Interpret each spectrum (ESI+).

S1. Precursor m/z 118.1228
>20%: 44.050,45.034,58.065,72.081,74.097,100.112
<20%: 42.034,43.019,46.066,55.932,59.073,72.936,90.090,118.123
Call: Putatively N,N-Diethylethanolamine (C6H15NO, [M+H]+): CCN(CC)CCO.
Assigned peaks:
  m/z 118.123 precursor
  m/z 100.112 C6H14N+ (loss of H2O)
  m/z 74.097 C4H12N+ (loss of C2H4O)
  m/z 72.081 C4H10N+ (loss of C2H6O)
  m/z 58.065 C3H8N+ (loss of C3H8O)
  m/z 46.066 C2H8N+ (loss of C4H8O)
  m/z 45.034 C2H5O+ (loss of C4H11N)
  m/z 44.050 C2H6N+ (loss of C4H10O)

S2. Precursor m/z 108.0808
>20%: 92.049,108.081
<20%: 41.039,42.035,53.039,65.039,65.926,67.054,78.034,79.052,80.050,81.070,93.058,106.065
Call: Level 2: 2,6-Dimethylpyridine | C7H9N | [M+H]+ | Cc1cccc(C)n1.
Assigned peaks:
  m/z 108.081 precursor
  m/z 93.058 C6H7N+•
  m/z 92.049 C6H6N+ (loss of CH4)
  m/z 80.050 C5H6N+ (loss of C2H4)
  m/z 67.054 C5H7+ (loss of C2H3N)
  m/z 65.039 C5H5+ (loss of C2H5N)
  m/z 42.035 C2H4N+ (loss of C5H6)
  m/z 41.039 C3H5+ (loss of C4H5N)

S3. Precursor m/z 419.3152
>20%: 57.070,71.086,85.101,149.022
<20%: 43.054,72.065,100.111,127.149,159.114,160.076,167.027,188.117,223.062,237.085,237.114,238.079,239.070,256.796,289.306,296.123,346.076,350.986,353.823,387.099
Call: Neutral formula C26H42O4 ([M+H]+); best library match Bis(3,5,5-trimethylhexyl) phthalate, SMILES CC(CCOC(=O)c1ccccc1C(=O)OCCC(C)CC(C)(C)C)CC(C)(C)C. Stereochemistry is not determined.
Assigned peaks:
  m/z 149.022 C8H5O3+
  m/z 85.101 C6H13+
  m/z 71.086 C5H11+
  m/z 57.070 C4H9+
  m/z 43.054 C3H7+

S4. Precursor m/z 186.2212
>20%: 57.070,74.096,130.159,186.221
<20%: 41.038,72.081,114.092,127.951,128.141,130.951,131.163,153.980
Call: The ion is C12H28N+. Class: Organonitrogen compounds. (p = 1.00).
Assigned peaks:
  m/z 186.221 precursor
  m/z 130.159 C8H20N+ (loss of C4H8)
  m/z 74.096 C4H12N+ (loss of C8H16)
  m/z 57.070 C4H9+ (loss of C8H19N)
  m/z 41.038 C3H5+ (loss of C9H23N)

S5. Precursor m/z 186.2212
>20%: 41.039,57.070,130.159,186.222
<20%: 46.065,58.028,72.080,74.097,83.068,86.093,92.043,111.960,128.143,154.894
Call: [M+H]+, C12H27N, CCCCN(CCCC)CCCC, Tributylamine [level 2].
Assigned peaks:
  m/z 186.222 precursor
  m/z 130.159 C8H20N+ (*N(CCCC)CCCC)
  m/z 128.143 C8H18N+ (*N(CCCC)CCCC)
  m/z 74.097 C4H12N+ (loss of C8H16)
  m/z 72.080 C4H10N+ (loss of C8H18)
  m/z 57.070 C4H9+ (*CCCC)

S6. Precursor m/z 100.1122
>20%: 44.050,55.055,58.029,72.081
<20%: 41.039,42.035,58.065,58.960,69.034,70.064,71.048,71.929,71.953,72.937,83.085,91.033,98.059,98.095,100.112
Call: Ion C6H14N+, likely [M+H]+ of C6H13N; structure open. (p = 0.97).
Possible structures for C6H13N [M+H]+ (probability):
  13% CC1CCCCN1
  6% Cyclohexylamine, NC1CCCCC1
  3% 2,5-dimethylpyrrolidine, CC1CCC(C)N1
  78% none of these
Assigned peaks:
  m/z 100.112 precursor
  m/z 83.085 C6H11+ (loss of NH3)
  m/z 72.081 C4H10N+ (loss of C2H4)
  m/z 55.055 C4H7+ (loss of C2H7N)
  m/z 44.050 C2H6N+ (loss of C4H8)
  m/z 41.039 C3H5+ (loss of C3H9N)

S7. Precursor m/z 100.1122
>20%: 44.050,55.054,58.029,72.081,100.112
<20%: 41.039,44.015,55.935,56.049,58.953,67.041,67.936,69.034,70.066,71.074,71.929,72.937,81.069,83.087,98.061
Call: Ion C6H14N+, likely [M+H]+ of C6H13N; structure open. (p = 0.97).
Possible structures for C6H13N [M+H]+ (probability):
  13% CC1CCCCN1
  6% Cyclohexylamine, NC1CCCCC1
  3% 2,5-dimethylpyrrolidine, CC1CCC(C)N1
  78% none of these
Assigned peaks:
  m/z 100.112 precursor
  m/z 72.081 C4H10N+ (loss of C2H4)
  m/z 56.049 C3H6N+ (loss of C3H8)
  m/z 55.054 C4H7+ (loss of C2H7N)
  m/z 44.050 C2H6N+ (loss of C4H8)
  m/z 41.039 C3H5+ (loss of C3H9N)

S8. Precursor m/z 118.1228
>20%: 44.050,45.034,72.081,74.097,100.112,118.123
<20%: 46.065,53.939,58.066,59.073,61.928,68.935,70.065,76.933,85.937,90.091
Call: Putatively N,N-Diethylethanolamine (C6H15NO, [M+H]+): CCN(CC)CCO.
Assigned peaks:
  m/z 118.123 precursor
  m/z 100.112 C6H14N+ (loss of H2O)
  m/z 74.097 C4H12N+ (loss of C2H4O)
  m/z 72.081 C4H10N+ (loss of C2H6O)
  m/z 70.065 C4H8N+ (loss of C2H8O)
  m/z 58.066 C3H8N+ (loss of C3H8O)
  m/z 46.065 C2H8N+ (loss of C4H8O)
  m/z 45.034 C2H5O+ (loss of C4H11N)
  m/z 44.050 C2H6N+ (loss of C4H10O)

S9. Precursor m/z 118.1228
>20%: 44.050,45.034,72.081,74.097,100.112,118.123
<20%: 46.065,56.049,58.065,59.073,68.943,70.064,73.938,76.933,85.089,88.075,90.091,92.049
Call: Neutral formula C6H15NO ([M+H]+); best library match N,N-Diethylethanolamine, SMILES CCN(CC)CCO.
Assigned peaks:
  m/z 118.123 precursor
  m/z 100.112 C6H14N+ (loss of H2O)
  m/z 74.097 C4H12N+ (loss of C2H4O)
  m/z 72.081 C4H10N+ (loss of C2H6O)
  m/z 70.064 C4H8N+ (loss of C2H8O)
  m/z 58.065 C3H8N+ (loss of C3H8O)
  m/z 56.049 C3H6N+ (loss of C3H10O)
  m/z 46.065 C2H8N+ (loss of C4H8O)
  m/z 45.034 C2H5O+ (loss of C4H11N)
  m/z 44.050 C2H6N+ (loss of C4H10O)

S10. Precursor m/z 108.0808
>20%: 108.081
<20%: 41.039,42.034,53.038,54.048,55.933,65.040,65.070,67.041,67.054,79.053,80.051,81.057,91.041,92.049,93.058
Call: The ion is C7H10N+. Class: Pyridines and derivatives. (p = 1.00).
Assigned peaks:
  m/z 108.081 precursor
  m/z 93.058 C6H7N+•
  m/z 92.049 C6H6N+ (loss of CH4)
  m/z 79.053 C6H7+ (loss of CH3N)
  m/z 67.054 C5H7+ (loss of C2H3N)
  m/z 53.038 C4H5+ (loss of C3H5N)
  m/z 42.034 C2H4N+ (loss of C5H6)
  m/z 41.039 C3H5+ (loss of C4H5N)

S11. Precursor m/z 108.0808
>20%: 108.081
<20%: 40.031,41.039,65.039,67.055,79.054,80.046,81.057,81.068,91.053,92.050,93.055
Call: Neutral formula C7H9N ([M+H]+); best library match 2,6-Dimethylpyridine, SMILES c1(C)cccc(C)n1.
Assigned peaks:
  m/z 108.081 precursor
  m/z 92.050 C6H6N+ (loss of CH4)
  m/z 79.054 C6H7+ (loss of CH3N)
  m/z 67.055 C5H7+ (loss of C2H3N)
  m/z 65.039 C5H5+ (loss of C2H5N)
  m/z 41.039 C3H5+ (loss of C4H5N)

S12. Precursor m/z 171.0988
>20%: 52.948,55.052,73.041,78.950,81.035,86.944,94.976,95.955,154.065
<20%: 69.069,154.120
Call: Unknown.

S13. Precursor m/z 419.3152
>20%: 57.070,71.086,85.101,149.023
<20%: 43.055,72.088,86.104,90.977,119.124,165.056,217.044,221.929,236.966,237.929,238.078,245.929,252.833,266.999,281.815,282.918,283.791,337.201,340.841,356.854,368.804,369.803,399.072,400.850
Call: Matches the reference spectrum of Bis(3,5,5-trimethylhexyl) phthalate. Formula C26H42O4, ion [M+H]+, structure CC(CCOC(=O)c1ccccc1C(=O)OCCC(C)CC(C)(C)C)CC(C)(C)C. Alternative with the same formula: Maxacalcitol (C=C1C(=CC=C2CCCC3(C)C2CCC3C(C)OCCC(C)(C)O)CC(O)CC1O).
Assigned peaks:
  m/z 149.023 C8H5O3+
  m/z 85.101 C6H13+
  m/z 71.086 C5H11+
  m/z 57.070 C4H9+
  m/z 43.055 C3H7+

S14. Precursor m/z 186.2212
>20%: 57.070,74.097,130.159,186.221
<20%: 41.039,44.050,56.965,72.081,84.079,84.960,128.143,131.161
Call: Level 2: Tributylamine | C12H27N | [M+H]+ | CCCCN(CCCC)CCCC.
Assigned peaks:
  m/z 186.221 precursor
  m/z 130.159 C8H20N+ (*N(CCCC)CCCC)
  m/z 128.143 C8H18N+ (*N(CCCC)CCCC)
  m/z 74.097 C4H12N+ (loss of C8H16)
  m/z 72.081 C4H10N+ (loss of C8H18)
  m/z 57.070 C4H9+ (*CCCC)

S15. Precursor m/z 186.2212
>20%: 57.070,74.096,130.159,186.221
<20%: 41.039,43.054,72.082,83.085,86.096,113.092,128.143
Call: C12H27N, seen as [M+H]+. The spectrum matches Tributylamine, C(CCC)N(CCCC)CCCC (MSI level 2).
Assigned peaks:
  m/z 186.221 precursor
  m/z 130.159 C8H20N+ (*N(CCCC)CCCC)
  m/z 128.143 C8H18N+ (*N(CCCC)CCCC)
  m/z 86.096 C5H12N+ (loss of C7H16)
  m/z 74.096 C4H12N+ (loss of C8H16)
  m/z 72.082 C4H10N+ (loss of C8H18)
  m/z 57.070 C4H9+ (*CCCC)

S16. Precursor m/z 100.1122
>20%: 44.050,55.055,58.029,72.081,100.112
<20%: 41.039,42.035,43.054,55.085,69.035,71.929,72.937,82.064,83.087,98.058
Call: Ion C6H14N+, likely [M+H]+ of C6H13N; structure open. (p = 0.97).
Possible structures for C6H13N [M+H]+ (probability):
  13% CC1CCCCN1
  6% Cyclohexylamine, NC1CCCCC1
  3% 2,5-dimethylpyrrolidine, CC1CCC(C)N1
  78% none of these
Assigned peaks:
  m/z 100.112 precursor
  m/z 72.081 C4H10N+ (loss of C2H4)
  m/z 55.055 C4H7+ (loss of C2H7N)
  m/z 44.050 C2H6N+ (loss of C4H8)
  m/z 42.035 C2H4N+ (loss of C4H10)

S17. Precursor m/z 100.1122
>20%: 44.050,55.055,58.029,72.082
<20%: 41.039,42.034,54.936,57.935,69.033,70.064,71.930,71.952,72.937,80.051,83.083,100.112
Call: Ion C6H14N+, likely [M+H]+ of C6H13N; structure open. (p = 0.97).
Possible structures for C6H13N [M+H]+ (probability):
  13% CC1CCCCN1
  6% Cyclohexylamine, NC1CCCCC1
  3% 2,5-dimethylpyrrolidine, CC1CCC(C)N1
  78% none of these
Assigned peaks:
  m/z 100.112 precursor
  m/z 72.082 C4H10N+ (loss of C2H4)
  m/z 55.055 C4H7+ (loss of C2H7N)
  m/z 44.050 C2H6N+ (loss of C4H8)
  m/z 41.039 C3H5+ (loss of C3H9N)

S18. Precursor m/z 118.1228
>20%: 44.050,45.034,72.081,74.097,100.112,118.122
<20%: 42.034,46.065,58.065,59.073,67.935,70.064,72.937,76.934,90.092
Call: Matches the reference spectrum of N,N-Diethylethanolamine. Formula C6H15NO, ion [M+H]+, structure CCN(CC)CCO. (Organic nitrogen compounds > Organonitrogen compounds).
Assigned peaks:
  m/z 118.122 precursor
  m/z 100.112 C6H14N+ (loss of H2O)
  m/z 74.097 C4H12N+ (loss of C2H4O)
  m/z 72.081 C4H10N+ (loss of C2H6O)
  m/z 70.064 C4H8N+ (loss of C2H8O)
  m/z 58.065 C3H8N+ (loss of C3H8O)
  m/z 46.065 C2H8N+ (loss of C4H8O)
  m/z 45.034 C2H5O+ (loss of C4H11N)
  m/z 44.050 C2H6N+ (loss of C4H10O)

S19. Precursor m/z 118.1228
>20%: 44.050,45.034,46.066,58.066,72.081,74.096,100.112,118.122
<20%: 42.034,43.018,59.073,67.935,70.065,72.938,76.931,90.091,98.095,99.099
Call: Putatively N,N-Diethylethanolamine (C6H15NO, [M+H]+): OCCN(CC)CC. Belongs to Organic nitrogen compounds / Organonitrogen compounds.
Assigned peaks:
  m/z 118.122 precursor
  m/z 100.112 C6H14N+ (loss of H2O)
  m/z 74.096 C4H12N+ (loss of C2H4O)
  m/z 72.081 C4H10N+ (loss of C2H6O)
  m/z 70.065 C4H8N+ (loss of C2H8O)
  m/z 58.066 C3H8N+ (loss of C3H8O)
  m/z 46.066 C2H8N+ (loss of C4H8O)
  m/z 45.034 C2H5O+ (loss of C4H11N)
  m/z 44.050 C2H6N+ (loss of C4H10O)

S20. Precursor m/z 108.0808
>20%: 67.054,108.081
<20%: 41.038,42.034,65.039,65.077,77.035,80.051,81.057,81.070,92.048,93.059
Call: [M+H]+ of 2,6-Dimethylpyridine (C7H9N); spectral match. Cc1cccc(C)n1 Could also be 3,5-Dimethylpyridine (Cc1cncc(C)c1).
Assigned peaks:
  m/z 108.081 precursor
  m/z 92.048 C6H6N+ (loss of CH4)
  m/z 67.054 C5H7+ (loss of C2H3N)
  m/z 65.039 C5H5+ (loss of C2H5N)

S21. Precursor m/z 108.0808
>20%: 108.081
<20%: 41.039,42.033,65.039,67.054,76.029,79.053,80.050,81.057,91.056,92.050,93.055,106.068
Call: [M+H]+, C7H9N, c1(C)cccc(C)n1, 2,6-Dimethylpyridine [level 2].
Assigned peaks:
  m/z 108.081 precursor
  m/z 92.050 C6H6N+ (loss of CH4)
  m/z 80.050 C5H6N+ (loss of C2H4)
  m/z 67.054 C5H7+ (loss of C2H3N)
  m/z 65.039 C5H5+ (loss of C2H5N)
  m/z 42.033 C2H4N+ (loss of C5H6)
  m/z 41.039 C3H5+ (loss of C4H5N)

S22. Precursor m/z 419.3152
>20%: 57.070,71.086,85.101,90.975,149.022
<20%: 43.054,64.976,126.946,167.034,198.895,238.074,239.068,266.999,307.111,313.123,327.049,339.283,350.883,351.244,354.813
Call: Putatively Bis(3,5,5-trimethylhexyl) phthalate (C26H42O4, [M+H]+): CC(CCOC(=O)c1ccccc1C(=O)OCCC(C)CC(C)(C)C)CC(C)(C)C Ambiguous: Maxacalcitol (C=C1C(=CC=C2CCCC3(C)C2CCC3C(C)OCCC(C)(C)O)CC(O)CC1O) fits too.
Assigned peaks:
  m/z 167.034 C8H7O4+
  m/z 149.022 C8H5O3+
  m/z 85.101 C6H13+
  m/z 71.086 C5H11+
  m/z 57.070 C4H9+
  m/z 43.054 C3H7+

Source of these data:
Organism: Homo sapiens
Instrument: 6545 Q-TOF LC/MS
Study: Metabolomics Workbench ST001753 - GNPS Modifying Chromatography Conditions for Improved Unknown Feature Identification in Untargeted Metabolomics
Keywords: GNPS
